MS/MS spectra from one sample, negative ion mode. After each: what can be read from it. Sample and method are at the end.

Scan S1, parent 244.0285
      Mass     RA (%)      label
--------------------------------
   58.0292        100  C2H4NO-
   59.0325          2
   79.9567         10
   80.9646          6    HO3S-
   96.9595          4
  111.0807          1
  127.0504          1
  143.0355          2
  145.0514          2
  146.9606          3
  150.9471          1
  155.9511          1
  164.0351          3
  164.0711         58 C9H10NO2-
  165.0745          5
  171.0308          2
  172.0387          2
  172.0974          1
  173.0464          7  C7H9O5-
  173.9622          3
  174.0303          2
  183.1022          3
  186.0414          1
  198.9253          4
  201.0416          4
  216.0525          4
  225.9568          2
  244.0283         28 precursor
Call: Likely formula C9H11NO5S ([M-H]-, ion C9H10NO5S-). Estimated probability 0.91. Energy setting: 30.
Candidates for C9H11NO5S [M-H]-, with the chance of each: NC(=O)CCc1ccc(OS(=O)(=O)O)cc1 (in silico): 0.11; other: 0.89

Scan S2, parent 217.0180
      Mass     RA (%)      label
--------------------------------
   79.9572          2
  137.0607          3  C8H9O2-
  144.9454          1
  170.9611          1
  199.0976          1
  217.0177        100 precursor
Call: Likely formula C8H10O5S ([M-H]-, ion C8H9O5S-). Likely class: Organic sulfuric acids and derivatives. Estimated probability 0.93. Energy setting: 10.
Candidates for C8H10O5S [M-H]-, with the chance of each: Tyrosol 4-sulfate, O=S(=O)(O)Oc1ccc(CCO)cc1: 0.18; 3,6-dihydroxy-2,4-dimethylbenzenesulfonic acid, Cc1cc(O)c(S(=O)(=O)O)c(C)c1O: 0.07; other: 0.75

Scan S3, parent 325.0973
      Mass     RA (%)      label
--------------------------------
   80.9651          1    HO3S-
   90.9858          7 C2H3O2S-
  113.0243          1  C5H5O3-
  134.9755          1
  144.0300          1
  145.0617          1
  174.9558          1
  178.9656         23 C4H3O6S-
  206.0143          3
  243.1241          1 C12H19O5-
  245.0456          1
  257.0131          1
  258.0088          1
  282.1351          1
  325.0966        100 precursor
Call: Likely formula C12H22O8S ([M-H]-, ion C12H21O8S-). Estimated probability 0.95. Energy setting: 15.

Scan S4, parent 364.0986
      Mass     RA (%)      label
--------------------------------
   93.0344         98   C6H5O-
  114.0380         36  C5H8NS-
  118.0297         10  C7H4NO-
  120.0453         29  C7H6NO-
  123.0450         31  C7H7O2-
  125.0230         13 C4H3N3O2-•
  132.0215         44
  133.0294        100  C8H5O2-
  137.0718          9 C7H9N2O-
  148.0403         17 C8H6NO2-
  149.0229         65
  152.0828         18 C7H10N3O-
  172.0402         10
  173.0481          9
  176.0027          8 C5H6NO4S-
  180.0777         20 C8H10N3O2-
  192.0777         20 C9H10N3O2-
  200.0591         34
  205.0618         16 C10H9N2O3-
  215.0138         15
  215.0461          8 C11H7N2O3-
  216.0539         22 C11H8N2O3-•
  231.0650         29
  243.0339         10 C10H11O5S-
  243.1139         28 C14H15N2O2-
  249.0339         12 C11H9N2O3S-
  250.0032         10
  286.1199         28 C15H16N3O3-
Call: [M-H]- of C16H19N3O5S: Amoxicillin, CC1(C)SC2C(NC(=O)C(N)c3ccc(O)cc3)C(=O)N2C1C(=O)O, or an isomer much like it. Estimated probability 0.93. Energy setting: 40.
Candidates for C16H19N3O5S [M-H]-, with the chance of each: Amoxicillin, CC1(C)SC2C(NC(=O)C(N)c3ccc(O)cc3)C(=O)N2C1C(=O)O: 0.45; CC1(C(=O)O)CSC2C(NC(=O)C(N)c3ccc(O)cc3)C(=O)N2C1: 0.07; amoxicillin diketopiperazine, CC1(C)SC(C2NC(=O)C(c3ccc(O)cc3)NC2=O)NC1C(=O)O: 0.06; CC1(C)SC(=O)C(NC(=O)C(N)c2ccc(O)cc2)=CNC1C(=O)O (in silico): 0.03; other: 0.39

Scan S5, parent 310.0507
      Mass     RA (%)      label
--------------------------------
  113.0238          1
  134.0607         17  C8H8NO-
  150.0557          2
  198.0227        100 C8H8NO3S-
  199.0263          4
  250.0720          1
  310.0511          1 precursor
Call: Likely formula C12H13N3O5S ([M-H]-, ion C12H12N3O5S-). Likely class: Benzene and substituted derivatives. Estimated probability 0.96. Energy setting: 25.
Candidates for C12H13N3O5S [M-H]-, with the chance of each: N4-acetyl-5-hydroxysulfamethoxazole*, CC(=O)Nc1ccc(S(=O)(=O)Nc2cc(CO)on2)cc1: 0.36; COc1cc(NS(=O)(=O)c2ccc(NC(C)=O)cc2)no1 (in silico): 0.03; other: 0.61

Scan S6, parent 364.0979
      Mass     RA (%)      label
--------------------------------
   93.0339          4   C6H5O-
  113.0238          1
  114.0377          3
  133.0289          4  C8H5O2-
  148.0398          1
  149.0225          2
  152.0824          2
  158.0276          2
  191.0457          1
  192.0774         20 C9H10N3O2-
  200.0587          2
  205.0615          3
  243.1136         15 C14H15N2O2-
  246.0884          1
  249.0337         14 C11H9N2O3S-
  283.9415          1
  286.1195        100 C15H16N3O3-
  287.1228          7
  290.0796          1
  295.9841          1
  330.1094          6 C16H16N3O5-
Call: Likely formula C16H19N3O5S ([M-H]-, ion C16H18N3O5S-). Estimated probability 1.00. Energy setting: 20.
Candidates for C16H19N3O5S [M-H]-, with the chance of each: Amoxicillin, CC1(C)SC2C(NC(=O)C(N)c3ccc(O)cc3)C(=O)N2C1C(=O)O: 0.29; amoxicillin diketopiperazine, CC1(C)SC(C2NC(=O)C(c3ccc(O)cc3)NC2=O)NC1C(=O)O: 0.20; other: 0.51

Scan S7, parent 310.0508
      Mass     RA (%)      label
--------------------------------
  113.0240          1
  175.0244          1
  198.0228         43 C8H8NO3S-
  199.0264          2
  250.0720          1
  310.0504        100 precursor
Call: Likely formula C12H13N3O5S ([M-H]-, ion C12H12N3O5S-). Likely class: Benzene and substituted derivatives. Estimated probability 0.98. Energy setting: 10.
Candidates for C12H13N3O5S [M-H]-, with the chance of each: N4-acetyl-5-hydroxysulfamethoxazole*, CC(=O)Nc1ccc(S(=O)(=O)Nc2cc(CO)on2)cc1: 0.49; N-[4-(3,5-dioxopiperazin-1-yl)sulfonylphenyl]acetamide, CC(=O)Nc1ccc(S(=O)(=O)N2CC(=O)NC(=O)C2)cc1: 0.19; COc1cc(NS(=O)(=O)c2ccc(NC(C)=O)cc2)no1 (in silico): 0.03; other: 0.29

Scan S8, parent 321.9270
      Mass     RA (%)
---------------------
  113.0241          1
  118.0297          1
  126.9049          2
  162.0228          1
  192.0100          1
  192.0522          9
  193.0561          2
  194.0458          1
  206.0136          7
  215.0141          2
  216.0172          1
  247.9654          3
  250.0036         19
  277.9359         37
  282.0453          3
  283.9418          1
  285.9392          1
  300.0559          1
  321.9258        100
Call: Unknown. Energy setting: 20.

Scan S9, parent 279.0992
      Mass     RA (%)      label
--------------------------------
  145.0616          1 C5H9N2O3-
  177.1032          1 C10H13N2O-
  185.0566          1 C7H9N2O4-
  261.0882          6 C13H13N2O4-
  279.0988        100 precursor
Call: Likely formula C13H16N2O5 ([M-H]-, ion C13H15N2O5-). Estimated probability 0.90. Energy setting: 10.
Candidates for C13H16N2O5 [M-H]-, with the chance of each: Fumisoquin A, NC1CC(O)C2C(O)c3ccc(O)c(O)c3CN2C1=O: 0.06; H-phe-asp-oh, NC(Cc1ccccc1)C(=O)NC(CC(=O)O)C(=O)O: 0.04; other: 0.90

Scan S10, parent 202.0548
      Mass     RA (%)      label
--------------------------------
   73.0116        100   C3H5S-
   84.0452          5  C4H6NO-
  202.0540         19 precursor
Call: Likely formula C8H13NO3S ([M-H]-, ion C8H12NO3S-). Estimated probability 0.92. Energy setting: 10.
Candidates for C8H13NO3S [M-H]-, with the chance of each: N-acetyl-S-allylcysteine, C=CCSCC(NC(C)=O)C(=O)O: 0.19; other: 0.81

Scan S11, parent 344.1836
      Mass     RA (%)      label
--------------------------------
   59.0135          1
   71.0136          1
   75.0086          2
   85.0293          3
   98.0244          2
  113.0243          6  C5H5O3-
  116.0716          6 C5H10NO2-
  124.0764          2
  183.1136          2
  194.0280          3
  211.1452          4 C11H19N2O2-
  216.0098          4
  221.0820          2
  221.1659          3
  227.1037          2
  229.1560          2
  247.1452          1
  265.1083          2
  265.1560          7 C14H21N2O3-
  269.0458          1
  298.0204          1
  298.9910          1
  309.1458        100 C15H21N2O5-
  326.1724         14 C15H24N3O5-
Call: Likely formula C15H27N3O6 ([M-H]-, ion C15H26N3O6-). Estimated probability 0.94. Energy setting: 25.
Candidates for C15H27N3O6 [M-H]-, with the chance of each: Asp-Leu-Val, CC(C)CC(NC(=O)C(N)CC(=O)O)C(=O)NC(C(=O)O)C(C)C: 0.08; Asp-Val-Ile, CCC(C)C(NC(=O)C(NC(=O)C(N)CC(=O)O)C(C)C)C(=O)O: 0.07; Asp-Val-Leu, CC(C)CC(NC(=O)C(NC(=O)C(N)CC(=O)O)C(C)C)C(=O)O: 0.06; Asp-Ile-Val, CCC(C)C(NC(=O)C(N)CC(=O)O)C(=O)NC(C(=O)O)C(C)C: 0.04; other: 0.75

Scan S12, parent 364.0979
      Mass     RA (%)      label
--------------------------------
   93.0340         14   C6H5O-
  113.0238          2
  114.0377          7  C5H8NS-
  120.0448          2
  132.0211          3
  133.0289         15  C8H5O2-
  148.0399          3
  149.0225          8
  152.0824          7 C7H10N3O-
  158.0276          2
  180.0774          4 C8H10N3O2-
  191.0458          2
  192.0774         29 C9H10N3O2-
  200.0587          7
  205.0614          5 C10H9N2O3-
  206.9583          1
  216.0537          1
  231.0647          2
  243.1136         28 C14H15N2O2-
  244.1172          1
  246.0882          1
  249.0337         15 C11H9N2O3S-
  283.9415          2
  286.1195        100 C15H16N3O3-
  287.1226          7
  295.9842          2
  330.1094          1
Call: Likely formula C16H19N3O5S ([M-H]-, ion C16H18N3O5S-). Likely class: Peptidomimetics. Estimated probability 1.00. Energy setting: 25.
Candidates for C16H19N3O5S [M-H]-, with the chance of each: Amoxicillin, CC1(C)SC2C(NC(=O)C(N)c3ccc(O)cc3)C(=O)N2C1C(=O)O: 0.29; amoxicillin diketopiperazine, CC1(C)SC(C2NC(=O)C(c3ccc(O)cc3)NC2=O)NC1C(=O)O: 0.20; other: 0.51

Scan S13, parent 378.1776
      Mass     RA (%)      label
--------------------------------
  113.0239          4
  174.9554          1
  175.0242          1
  193.0350          2
  249.0610          6 C9H13O8-
  348.1662        100 C15H26NO8-
  349.1697          5
  360.1663         51 C16H26NO8-
  361.1695          2
  378.1769        100 precursor
Call: Best formula C16H29NO9 as [M-H]-; not identified further. Energy setting: 20.

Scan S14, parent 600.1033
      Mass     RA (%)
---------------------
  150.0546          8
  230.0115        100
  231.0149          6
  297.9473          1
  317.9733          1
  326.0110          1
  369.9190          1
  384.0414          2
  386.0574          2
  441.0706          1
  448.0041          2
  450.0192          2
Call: No annotation. Energy setting: 25.

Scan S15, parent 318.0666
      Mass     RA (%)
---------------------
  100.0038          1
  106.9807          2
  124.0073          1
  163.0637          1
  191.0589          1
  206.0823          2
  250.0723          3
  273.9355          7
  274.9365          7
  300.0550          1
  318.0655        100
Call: Not annotated. Energy setting: 25.

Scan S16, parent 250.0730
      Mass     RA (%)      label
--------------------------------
   82.0297          3
   89.0396          4
   90.0348          7   C6H4N-
   93.0345         24   C6H5O-
  100.0039          4
  117.0345         12   C8H5O-
  118.0298          6  C7H4NO-
  134.0373        100 C8H6O2-•
  135.0452          3
  136.0529          2
  147.0451          6  C9H7O2-
  148.0530          9
  149.0607          3
  161.0244          4
  162.0322         10
  162.0560          6 C9H8NO2-
  163.0639         15 C9H9NO2-•
  175.9652         27
  176.0030          6
  176.9630         13
  177.9709          5
  178.9649          7
  186.9952         11
  190.0510          8 C10H8NO3-
  191.0589          5
  194.9737          3
  206.0137         24
  218.9851          9
Call: Likely formula C12H13NO5 ([M-H]-, ion C12H12NO5-). Estimated probability 0.94. Energy setting: 40.
Candidates for C12H13NO5 [M-H]-, with the chance of each: N-feruloylglycine, COc1cc(C=CC(=O)NCC(=O)O)ccc1O: 0.38; COc1cc(C=CC(=O)O)ccc1OCC(N)=O: 0.03; other: 0.59

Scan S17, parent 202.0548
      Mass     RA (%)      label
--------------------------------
   73.0116        100   C3H5S-
   84.0452          4
  202.0526          5 precursor
Call: Likely formula C8H13NO3S ([M-H]-, ion C8H12NO3S-). Estimated probability 0.92. Energy setting: 15.
Candidates for C8H13NO3S [M-H]-, with the chance of each: N-acetyl-S-allylcysteine, C=CCSCC(NC(C)=O)C(=O)O: 0.19; other: 0.81

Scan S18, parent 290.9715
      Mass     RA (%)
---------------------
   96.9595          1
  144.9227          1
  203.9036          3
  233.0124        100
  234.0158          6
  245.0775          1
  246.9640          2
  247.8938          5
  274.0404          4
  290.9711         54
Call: Unassigned. Energy setting: 10.

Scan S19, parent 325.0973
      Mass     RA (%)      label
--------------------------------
   80.9651         10    HO3S-
   90.9858         49 C2H3O2S-
  113.0244          3  C5H5O3-
  134.9757          3 C3H3O4S-
  145.0619          3
  152.9862          2
  174.9560          1
  178.9656         72 C4H3O6S-
  206.0143          3
  243.1242          7 C12H19O5-
  245.0458          2
  245.0820          4
  245.0940          1
  307.1164          1
  325.0966        100 precursor
Call: Likely formula C12H22O8S ([M-H]-, ion C12H21O8S-). Estimated probability 0.98. Energy setting: 20.

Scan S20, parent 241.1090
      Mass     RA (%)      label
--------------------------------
   71.0136          1
   99.0086        100  C4H3O3-
  145.0617          1
  150.0559          1
  151.0593          5
  161.0608          9 C10H9O2-
  162.0560          6
  179.1078          4
  195.0494          7
  197.0718          1
  197.1182          6 C11H17O3-
  197.1293          2
  223.0978          2
  241.1083         40 precursor
Call: Likely formula C12H18O5 ([M-H]-, ion C12H17O5-). Estimated probability 0.89. Energy setting: 20.

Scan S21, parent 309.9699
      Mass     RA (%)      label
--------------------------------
  113.0235          2
  132.9049          2
  150.0553          8 C8H8NO2-
  160.8414         25
  230.0124        100 C8H8NO5S-
  231.0158          7
  251.9943          1
Call: Likely formula C8H9NO8S2 ([M-H]-, ion C8H8NO8S2-). Estimated probability 0.94. Energy setting: 20.

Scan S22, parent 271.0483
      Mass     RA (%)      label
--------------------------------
   93.0344          3
  126.9047          1
  184.0515          3 C10H6N3O-
  189.0559          1
  191.0349          7
  191.0713          4
  227.0015          1
  227.0575         46 C11H7N4O2-
  228.0415          9 C11H6N3O3-
  229.1558          2
  243.0336          1
  271.0474        100 precursor
Call: Likely formula C12H8N4O4 ([M-H]-, ion C12H7N4O4-). Estimated probability 0.96. Energy setting: 20.

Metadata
Species named by the depositors: Homo sapiens
Data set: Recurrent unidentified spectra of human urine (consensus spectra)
